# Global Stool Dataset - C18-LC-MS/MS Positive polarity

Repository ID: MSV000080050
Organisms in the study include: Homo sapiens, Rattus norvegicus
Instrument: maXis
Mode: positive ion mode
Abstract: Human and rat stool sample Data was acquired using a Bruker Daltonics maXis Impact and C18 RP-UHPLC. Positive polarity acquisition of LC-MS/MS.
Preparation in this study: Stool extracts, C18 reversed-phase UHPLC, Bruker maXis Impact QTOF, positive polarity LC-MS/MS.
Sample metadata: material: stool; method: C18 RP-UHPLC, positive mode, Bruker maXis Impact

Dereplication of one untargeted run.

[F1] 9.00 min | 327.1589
103.053[199] = C8H7+
128.063[266]
131.048[229] = C9H7O+
137.059[666] = C8H9O2+
143.085[398] = C11H11+
145.065[172] = C10H9O+
151.075[200] = C9H11O2+
163.074[278] = C10H11O2+
171.079[454] = C12H11O+
173.059[194] = C11H9O2+
188.082[999] = C12H12O2+•
203.105[210] = C13H15O2+
239.068[220]
263.108[172]
Call: Ion C20H23O4+, likely [M+H]+ of C20H22O4; structure open.
Structure candidates for C20H22O4 [M+H]+, most likely first: C=CCc1cc(OC)c2c(c1)C(C)C(c1ccc(O)c(OC)c1)O2 (18%); not listed (82%)

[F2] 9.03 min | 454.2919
155.009[45]
173.020[42] = C3H10O6P+
193.086[91] = C11H13O3+
282.278[124] = C18H36NO+
283.279[41]
313.273[999] = C19H37O3+
314.277[269]
Call: LPE 16:0, C21H44NO7P, [M+H]+; lysophosphatidylethanolamine by its class-specific fragments.

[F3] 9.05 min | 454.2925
155.010[74] = C3H8O5P+
239.234[54]
282.278[243] = C18H36NO+
313.273[999] = C19H37O3+
314.276[248]
315.281[41]
Call: [M+H]+ of LPE 16:0, C21H44NO7P (rule-based lipid annotation).

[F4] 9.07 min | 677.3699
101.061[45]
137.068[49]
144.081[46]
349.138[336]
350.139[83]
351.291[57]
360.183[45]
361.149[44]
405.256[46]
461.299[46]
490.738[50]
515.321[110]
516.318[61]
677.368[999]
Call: Unassigned.

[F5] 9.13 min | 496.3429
104.107[256] = C5H14NO+
125.000[94] = C2H6O4P+
184.075[999] = C12H10NO+
185.076[70]
313.273[52] = C19H37O3+
496.340[142] = C24H51NO7P+ precursor
Call: The ion is C24H51NO7P+. Likely class: Glycerophospholipids.

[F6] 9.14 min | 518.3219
104.106[353] = C5H14NO+
105.110[53]
146.982[263] = C2H5NaO4P+
313.274[229] = C19H37O3+
314.276[71]
459.248[999] = C21H41NaO7P+ loss of C3H9N
460.251[275]
461.257[48]
478.328[67]
518.320[127] = C24H50NNaO7P+ precursor
Call: [M+Na]+ of LPC 16:0, C24H50NO7P.

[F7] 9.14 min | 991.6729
104.107[157] = C5H14NO+
184.073[278] = C5H15NO4P+
478.329[64]
496.340[999]
497.342[262]
498.344[50]
518.321[46] = C26H49NO7P+
991.669[127] = C48H101N2O14P2+ precursor
Call: The ion is C48H101N2O14P2+.

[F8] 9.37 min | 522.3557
104.107[159] = C5H14NO+
124.999[87] = C2H6O4P+
184.074[999] = C5H15NO4P+
185.075[77]
258.108[45] = C8H21NO6P+
339.289[51] = C21H39O3+
504.346[48] = C26H51NO6P+ loss of H2O
522.356[169] = C26H53NO7P+ precursor
Call: [M+H]+ of LPC 18:1, C26H52NO7P (rule-based lipid annotation). Double-bond position and branching are not determined.

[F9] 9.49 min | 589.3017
124.074[87]
135.121[88]
180.102[441] = C10H14NO2+
181.105[162]
271.144[89] = C16H19N2O2+
297.126[90] = C22H17O+
299.138[999] = C17H19N2O3+
300.139[160]
301.153[129] = C17H21N2O3+
303.168[296] = C17H23N2O3+
343.168[113] = C24H23O2+
356.263[93]
404.199[91]
464.216[190] = C26H30N3O5+
Call: Ion C33H41N4O6+, likely [M+H]+ of C33H40N4O6; structure open.

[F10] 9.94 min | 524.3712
98.986[58]
104.108[42] = C5H14NO+
125.003[58]
155.009[79] = C3H8O5P+
173.024[49]
184.074[999] = C5H15NO4P+
185.077[84]
341.305[592] = C21H41O3+
342.308[156]
354.299[78] = C21H40NO3+
Call: Lipid: LPC 18:0 (C26H54NO7P, [M+H]+). The spectrum gives chain length, not branching or attachment site.

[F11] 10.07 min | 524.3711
104.108[96]
166.062[47] = C5H13NO3P+
173.020[49] = C3H10O6P+
184.073[999] = C5H15NO4P+
185.075[68]
341.304[188] = C21H41O3+
506.362[67] = C26H53NO6P+ loss of H2O
524.367[163] = C26H55NO7P+ precursor
Call: Level 3: LPC 18:0 | C26H54NO7P | [M+H]+.

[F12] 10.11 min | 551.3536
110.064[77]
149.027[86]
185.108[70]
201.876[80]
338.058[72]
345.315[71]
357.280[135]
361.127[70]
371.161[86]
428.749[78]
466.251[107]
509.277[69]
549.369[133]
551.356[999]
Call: Unknown.

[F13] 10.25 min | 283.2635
93.070[401] = C7H9+
95.085[468] = C7H11+
97.101[366] = C7H13+
107.085[961] = C8H11+
109.100[437] = C8H13+
111.079[401] = C7H11O+
121.101[895] = C9H13+
135.117[999] = C10H15+
139.111[417] = C9H15O+
149.133[645] = C11H17+
153.128[267] = C10H17O+
163.149[477]
177.162[542]
191.177[284]
Call: Ion C18H35O2+, likely [M+H]+ of C18H34O2; structure open. Likely class: Fatty Acyls.

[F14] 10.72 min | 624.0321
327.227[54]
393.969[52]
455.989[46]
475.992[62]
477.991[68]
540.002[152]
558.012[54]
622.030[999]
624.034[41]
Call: No annotation.

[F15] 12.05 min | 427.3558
133.102[87]
137.056[88]
149.097[126]
157.988[92]
163.111[130] = C11H15O+
165.091[999] = C10H13O2+
172.085[122]
177.091[206] = C11H13O2+
187.150[116]
191.104[133]
205.118[168]
241.155[117]
319.100[93]
425.287[221]
Call: The ion is C29H47O2+. Likely class: Prenol lipids.

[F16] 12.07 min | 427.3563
95.086[136] = C7H11+
135.082[184]
149.095[162] = C10H13O+
163.111[246] = C11H15O+
165.091[999] = C10H13O2+
166.092[212]
177.090[241] = C11H13O2+
189.127[137] = C13H17O+
190.103[125]
191.106[235] = C12H15O2+
203.106[195] = C13H15O2+
205.120[179]
319.228[141]
427.360[145] = C29H47O2+ precursor
Call: The ion is C29H47O2+. Likely class: Prenol lipids.
Structure candidates for C29H46O2 [M+H]+, most likely first: CC(C)=CCCC(C)=CCCC(C)CCCC1(C)CCc2c(C)c(O)c(C)c(C)c2O1 (12%); CC(C)=CCCC(C)CCCC(C)=CCCC1(C)CCc2c(C)c(O)c(C)c(C)c2O1 (in silico) (4%); not listed (84%)
